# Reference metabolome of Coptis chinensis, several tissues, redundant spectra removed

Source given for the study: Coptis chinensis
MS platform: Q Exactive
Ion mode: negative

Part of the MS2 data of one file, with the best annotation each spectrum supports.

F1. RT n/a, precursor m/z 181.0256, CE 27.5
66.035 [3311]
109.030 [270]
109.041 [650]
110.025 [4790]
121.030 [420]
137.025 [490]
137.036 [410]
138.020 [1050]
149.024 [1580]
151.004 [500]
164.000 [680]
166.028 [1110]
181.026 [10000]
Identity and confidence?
Fragment formulas: 138.020 C6H4NO3-, 110.025 C5H4NO2-, 109.041 C5H5N2O-, 66.035 C4H4N-. Ion C7H5N2O4-, likely [M-H]- of C7H6N2O4; structure open.

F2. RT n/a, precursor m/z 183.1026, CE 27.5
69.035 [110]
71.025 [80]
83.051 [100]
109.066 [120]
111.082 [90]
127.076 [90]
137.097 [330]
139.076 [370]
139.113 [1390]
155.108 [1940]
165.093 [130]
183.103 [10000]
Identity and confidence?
Fragment formulas: 155.108 C9H15O2-, 139.113 C9H15O-. The ion is C10H15O3-. Likely class: Fatty Acyls.

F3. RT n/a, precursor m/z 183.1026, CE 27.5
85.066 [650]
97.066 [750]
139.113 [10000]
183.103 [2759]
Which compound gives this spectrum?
Fragment formulas: 139.113 C9H15O-, 97.066 C6H9O-, 85.066 C5H9O-. The ion is C10H15O3-.

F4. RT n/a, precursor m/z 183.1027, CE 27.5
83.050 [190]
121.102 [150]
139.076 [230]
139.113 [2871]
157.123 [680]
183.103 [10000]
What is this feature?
Fragment formulas: 139.113 C9H15O-, 139.076 C8H11O2-. The ion is C10H15O3-.

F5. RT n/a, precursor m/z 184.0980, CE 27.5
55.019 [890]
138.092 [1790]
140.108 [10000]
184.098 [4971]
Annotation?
Assigned ions: 140.108 C8H14NO-, 138.092 C8H12NO-. The ion is C9H14NO3-.

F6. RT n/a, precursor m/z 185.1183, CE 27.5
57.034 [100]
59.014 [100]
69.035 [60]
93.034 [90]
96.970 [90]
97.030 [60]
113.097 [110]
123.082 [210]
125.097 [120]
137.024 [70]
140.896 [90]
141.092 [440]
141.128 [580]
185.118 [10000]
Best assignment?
Peaks explained: 141.128 C9H17O-, 141.092 C8H13O2-, 125.097 C8H13O-, 123.082 C8H11O-. The ion is C10H17O3-.

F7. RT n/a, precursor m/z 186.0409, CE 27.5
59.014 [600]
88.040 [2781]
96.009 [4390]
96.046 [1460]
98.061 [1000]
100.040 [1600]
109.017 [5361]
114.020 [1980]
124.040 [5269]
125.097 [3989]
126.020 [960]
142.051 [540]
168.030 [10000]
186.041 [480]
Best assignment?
Fragment formulas: 168.030 C7H6NO4-, 124.040 C6H6NO2-, 96.009 C4H2NO2-, 88.040 C3H6NO2-. Ion C7H8NO5-, likely [M-H]- of C7H9NO5; structure open.
Ranked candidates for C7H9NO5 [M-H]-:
2-(3-hydroxy-2,5-dioxopyrrolidin-1-yl)propanoic acid, CC(C(=O)O)N1C(=O)CC(O)C1=O: 0.38
3-{[(1S)-1-carboxyethyl]carbamoyl}prop-2-enoic acid, CC(NC(=O)C=CC(=O)O)C(=O)O: 0.05
none of these: 0.57

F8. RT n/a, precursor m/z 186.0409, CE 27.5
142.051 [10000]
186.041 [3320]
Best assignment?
Ion C7H8NO5-, likely [M-H]- of C7H9NO5; structure open.
Ranked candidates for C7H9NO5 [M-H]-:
6-oxopiperidine-2,4-dicarboxylic acid, O=C1CC(C(=O)O)CC(C(=O)O)N1: 0.18
6-oxopiperidine-2,3-dicarboxylic acid, O=C1CCC(C(=O)O)C(C(=O)O)N1: 0.07
O=C(O)C(=O)C1CNC(C(=O)O)C1 (in silico): 0.04
none of these: 0.71

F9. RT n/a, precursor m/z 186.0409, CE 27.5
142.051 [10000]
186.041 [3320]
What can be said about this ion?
Ion C7H8NO5-, likely [M-H]- of C7H9NO5; structure open.
Ranked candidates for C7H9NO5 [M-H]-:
6-oxopiperidine-2,4-dicarboxylic acid, O=C1CC(C(=O)O)CC(C(=O)O)N1: 0.18
6-oxopiperidine-2,3-dicarboxylic acid, O=C1CCC(C(=O)O)C(C(=O)O)N1: 0.07
O=C(O)C(=O)C1CNC(C(=O)O)C1 (in silico): 0.04
none of these: 0.71

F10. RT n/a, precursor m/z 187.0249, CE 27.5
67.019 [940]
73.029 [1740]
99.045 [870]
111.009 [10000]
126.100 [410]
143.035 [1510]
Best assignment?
Peaks explained: 143.035 C6H7O4-, 111.009 C5H3O3-, 99.045 C5H7O2-, 73.029 C3H5O2-, 67.019 C4H3O-. Ion C7H7O6-, likely [M-H]- of C7H8O6; structure open. Likely class: Carboxylic acids and derivatives.
Ranked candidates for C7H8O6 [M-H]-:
2-(methoxycarbonylmethyl)but-2-enedioic acid, COC(=O)CC(=CC(=O)O)C(=O)O: 0.08
3-(methoxycarbonyl)pent-2-enedioic acid, COC(=O)C(=CC(=O)O)CC(=O)O: 0.04
none of these: 0.88

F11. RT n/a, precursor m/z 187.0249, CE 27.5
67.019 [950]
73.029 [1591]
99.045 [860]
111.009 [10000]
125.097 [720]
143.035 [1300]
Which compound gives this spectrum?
Assigned ions: 143.035 C6H7O4-, 111.009 C5H3O3-, 73.029 C3H5O2-, 67.019 C4H3O-. Ion C7H7O6-, likely [M-H]- of C7H8O6; structure open.
Ranked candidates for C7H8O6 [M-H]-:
2-(methoxycarbonylmethyl)but-2-enedioic acid, COC(=O)CC(=CC(=O)O)C(=O)O: 0.08
3-(methoxycarbonyl)pent-2-enedioic acid, COC(=O)C(=CC(=O)O)CC(=O)O: 0.04
none of these: 0.88

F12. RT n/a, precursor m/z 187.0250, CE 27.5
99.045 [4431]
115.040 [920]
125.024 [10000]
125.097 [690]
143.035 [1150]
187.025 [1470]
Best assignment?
Assigned ions: 125.024 C6H5O3-, 99.045 C5H7O2-. Ion C7H7O6-, likely [M-H]- of C7H8O6; structure open.

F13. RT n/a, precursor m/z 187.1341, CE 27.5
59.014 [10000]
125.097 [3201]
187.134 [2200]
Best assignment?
Fragment formulas: 125.097 C8H13O-, 59.014 C2H3O2-. The ion is C10H19O3-.

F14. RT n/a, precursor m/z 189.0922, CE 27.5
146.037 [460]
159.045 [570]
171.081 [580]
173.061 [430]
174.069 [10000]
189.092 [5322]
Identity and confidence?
Fragments: 171.081 C12H11O-, 159.045 C10H7O2-. Ion C12H13O2-, likely [M-H]- of C12H14O2; structure open.
Ranked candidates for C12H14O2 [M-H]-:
COc1ccc2c(c1)C=CC(C)(C)O2: 0.07
5-hydroxy-4,7-dimethyl-3,4-dihydro-2H-naphthalen-1-one, Cc1cc(O)c2c(c1)C(=O)CCC2C: 0.05
none of these: 0.88

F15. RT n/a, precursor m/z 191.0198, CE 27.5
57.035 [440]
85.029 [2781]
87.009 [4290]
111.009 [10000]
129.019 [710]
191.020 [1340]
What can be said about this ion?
Fragment formulas: 111.009 C5H3O3-, 87.009 C3H3O3-. Citric acid, C6H8O7, [M-H]-, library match (level 2). SMILES O=C(O)CC(O)(CC(=O)O)C(=O)O. Class: Organic acids and derivatives > Carboxylic acids and derivatives.

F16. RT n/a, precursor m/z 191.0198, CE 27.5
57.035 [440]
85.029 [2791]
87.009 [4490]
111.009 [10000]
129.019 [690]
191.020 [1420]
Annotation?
Main product ions: 111.009 C5H3O3-, 87.009 C3H3O3-. [M-H]-, C6H8O7, C(C(=O)O)C(O)(CC(=O)O)C(=O)O, Citric acid [level 2]

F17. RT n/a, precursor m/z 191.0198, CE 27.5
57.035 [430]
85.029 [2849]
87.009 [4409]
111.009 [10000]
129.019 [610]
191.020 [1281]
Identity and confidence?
Assigned ions: 111.009 C5H3O3-, 87.009 C3H3O3-. Putatively Citric acid (C6H8O7, [M-H]-): O=C(O)CC(O)(CC(=O)O)C(=O)O

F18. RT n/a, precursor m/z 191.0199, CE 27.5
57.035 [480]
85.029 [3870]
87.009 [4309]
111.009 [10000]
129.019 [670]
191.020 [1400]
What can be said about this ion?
Peaks explained: 111.009 C5H3O3-, 87.009 C3H3O3-. Neutral formula C6H8O7 ([M-H]-); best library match Citric acid, SMILES O=C(O)CC(O)(CC(=O)O)C(=O)O.

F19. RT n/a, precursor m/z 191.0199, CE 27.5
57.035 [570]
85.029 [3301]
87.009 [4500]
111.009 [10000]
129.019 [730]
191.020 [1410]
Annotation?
Neutral formula C6H8O7 ([M-H]-); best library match Citric acid, SMILES O=C(O)CC(O)(CC(=O)O)C(=O)O. Belongs to Organic acids and derivatives > Carboxylic acids and derivatives.

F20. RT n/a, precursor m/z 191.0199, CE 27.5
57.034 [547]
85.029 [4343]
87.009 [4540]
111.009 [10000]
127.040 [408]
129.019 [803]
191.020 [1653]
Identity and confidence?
Fragment formulas: 111.009 C5H3O3-, 87.009 C3H3O3-. Neutral formula C6H8O7 ([M-H]-); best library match Citric acid, SMILES O=C(O)CC(O)(CC(=O)O)C(=O)O.

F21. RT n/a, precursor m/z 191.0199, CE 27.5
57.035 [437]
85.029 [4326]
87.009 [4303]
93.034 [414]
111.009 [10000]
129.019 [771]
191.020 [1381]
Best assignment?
Fragments: 129.019 C5H5O4-, 111.009 C5H3O3-, 87.009 C3H3O3-, 85.029 C4H5O2-. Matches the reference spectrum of Citric acid. Formula C6H8O7, ion [M-H]-, structure O=C(O)CC(O)(CC(=O)O)C(=O)O. Stereochemistry is not determined. (Organic acids and derivatives / Carboxylic acids and derivatives)

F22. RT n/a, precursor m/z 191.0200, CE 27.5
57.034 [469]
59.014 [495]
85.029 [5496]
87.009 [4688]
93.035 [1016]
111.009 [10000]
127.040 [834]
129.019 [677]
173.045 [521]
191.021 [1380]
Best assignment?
Diagnostic: 59.014 acetate or sugar cross-ring ion. [M-H]- of Citric acid (C6H8O7); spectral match. O=C(O)CC(O)(CC(=O)O)C(=O)O. Compound class: Carboxylic acids and derivatives.

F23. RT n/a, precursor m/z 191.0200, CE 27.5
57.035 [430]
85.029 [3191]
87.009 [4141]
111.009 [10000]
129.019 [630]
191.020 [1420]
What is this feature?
Main product ions: 129.019 C5H5O4-, 111.009 C5H3O3-, 87.009 C3H3O3-, 85.029 C4H5O2-, 57.035 C3H5O-. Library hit: Citric acid; C6H8O7; [M-H]-; O=C(O)CC(O)(CC(=O)O)C(=O)O.

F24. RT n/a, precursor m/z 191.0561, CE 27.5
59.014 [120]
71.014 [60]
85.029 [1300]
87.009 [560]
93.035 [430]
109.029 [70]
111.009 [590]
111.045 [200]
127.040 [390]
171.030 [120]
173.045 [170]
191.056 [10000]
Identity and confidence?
Assigned ions: 87.009 C3H3O3-, 85.029 C4H5O2-. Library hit: Quinic acid; C7H12O6; [M-H]-; O=C(O)C1(O)CC(O)C(O)C(O)C1. Class: Organic oxygen compounds > Organooxygen compounds.

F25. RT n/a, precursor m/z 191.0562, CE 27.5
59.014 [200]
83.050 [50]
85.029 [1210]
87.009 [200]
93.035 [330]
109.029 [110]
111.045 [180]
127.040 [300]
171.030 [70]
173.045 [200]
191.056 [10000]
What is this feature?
Characteristic ions: 59.014 acetate or sugar cross-ring ion. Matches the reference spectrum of Quinic acid. Formula C7H12O6, ion [M-H]-, structure O=C(O)C1(O)CC(O)C(O)C(O)C1. Compound class: Organic oxygen compounds / Organooxygen compounds.

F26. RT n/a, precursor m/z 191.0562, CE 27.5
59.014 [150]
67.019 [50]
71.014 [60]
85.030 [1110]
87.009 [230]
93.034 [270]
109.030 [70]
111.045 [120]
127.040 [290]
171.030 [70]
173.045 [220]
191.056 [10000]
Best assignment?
Losses: H2O (water) to 173.045. Diagnostic: 59.014 acetate or sugar cross-ring ion. [M-H]- of Quinic acid (C7H12O6); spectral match. O=C(O)C1(O)CC(O)C(O)C(O)C1

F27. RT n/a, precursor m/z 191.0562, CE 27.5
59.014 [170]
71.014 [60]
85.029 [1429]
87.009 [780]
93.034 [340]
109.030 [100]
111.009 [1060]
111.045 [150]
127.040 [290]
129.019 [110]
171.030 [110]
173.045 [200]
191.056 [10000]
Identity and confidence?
The precursor loses H2O (water) to 173.045. Diagnostic: 59.014 acetate or sugar cross-ring ion. Quinic acid, C7H12O6, [M-H]-, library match (level 2). SMILES O=C(O)C1(O)CC(O)C(O)C(O)C1 Isomers are not excluded. Class: Organic oxygen compounds / Organooxygen compounds.

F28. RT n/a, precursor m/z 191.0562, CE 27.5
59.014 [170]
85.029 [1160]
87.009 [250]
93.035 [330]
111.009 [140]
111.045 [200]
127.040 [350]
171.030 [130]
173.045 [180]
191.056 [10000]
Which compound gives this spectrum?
Fragments: 127.040 C6H7O3-, 93.035 C6H5O-, 87.009 C3H3O3-, 85.029 C4H5O2-. Level 2: Quinic acid | C7H12O6 | [M-H]- | O=C(O)C1(O)CC(O)C(O)C(O)C1

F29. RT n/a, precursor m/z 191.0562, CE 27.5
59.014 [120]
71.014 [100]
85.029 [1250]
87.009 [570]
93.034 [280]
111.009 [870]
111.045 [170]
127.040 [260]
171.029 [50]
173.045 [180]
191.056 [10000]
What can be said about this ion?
Fragment formulas: 87.009 C3H3O3-, 85.029 C4H5O2-. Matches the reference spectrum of Quinic acid. Formula C7H12O6, ion [M-H]-, structure O=C(O)C1(O)CC(O)C(O)C(O)C1. Compound class: Organic oxygen compounds > Organooxygen compounds.

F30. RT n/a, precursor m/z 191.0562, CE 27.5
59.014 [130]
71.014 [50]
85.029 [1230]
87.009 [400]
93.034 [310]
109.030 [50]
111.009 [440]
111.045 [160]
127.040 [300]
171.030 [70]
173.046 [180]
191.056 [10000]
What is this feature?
Main product ions: 93.034 C6H5O-, 87.009 C3H3O3-, 85.029 C4H5O2-. [M-H]-, C7H12O6, O=C(O)C1(O)CC(O)C(O)C(O)C1, Quinic acid [level 2]

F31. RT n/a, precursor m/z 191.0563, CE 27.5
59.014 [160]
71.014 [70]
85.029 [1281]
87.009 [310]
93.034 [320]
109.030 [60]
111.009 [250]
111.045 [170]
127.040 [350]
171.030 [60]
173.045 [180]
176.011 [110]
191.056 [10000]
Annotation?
Peaks explained: 127.040 C6H7O3-, 93.034 C6H5O-, 85.029 C4H5O2-. C7H12O6, seen as [M-H]-. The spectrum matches Quinic acid, O=C(O)C1(O)CC(O)C(O)C(O)C1 (MSI level 2).

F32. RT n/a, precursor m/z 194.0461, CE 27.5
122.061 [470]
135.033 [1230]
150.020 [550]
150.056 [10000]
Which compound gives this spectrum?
Fragments: 150.056 C8H8NO2-, 150.020 C7H4NO3-. Ion C9H8NO4-, likely [M-H]- of C9H9NO4; structure open.
Ranked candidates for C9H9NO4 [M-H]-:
N-Acetyl Mesalazine, CC(=O)Nc1ccc(O)c(C(=O)O)c1: 0.34
pencolide, CC=C(C(=O)O)N1C(=O)C=C(C)C1=O: 0.04
none of these: 0.62

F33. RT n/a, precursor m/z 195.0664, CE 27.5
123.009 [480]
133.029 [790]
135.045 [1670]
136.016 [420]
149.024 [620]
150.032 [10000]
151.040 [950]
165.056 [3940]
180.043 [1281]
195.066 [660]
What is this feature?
Main product ions: 165.056 C9H9O3-, 151.040 C8H7O3-, 135.045 C8H7O2-, 133.029 C8H5O2-. The ion is C10H11O4-.
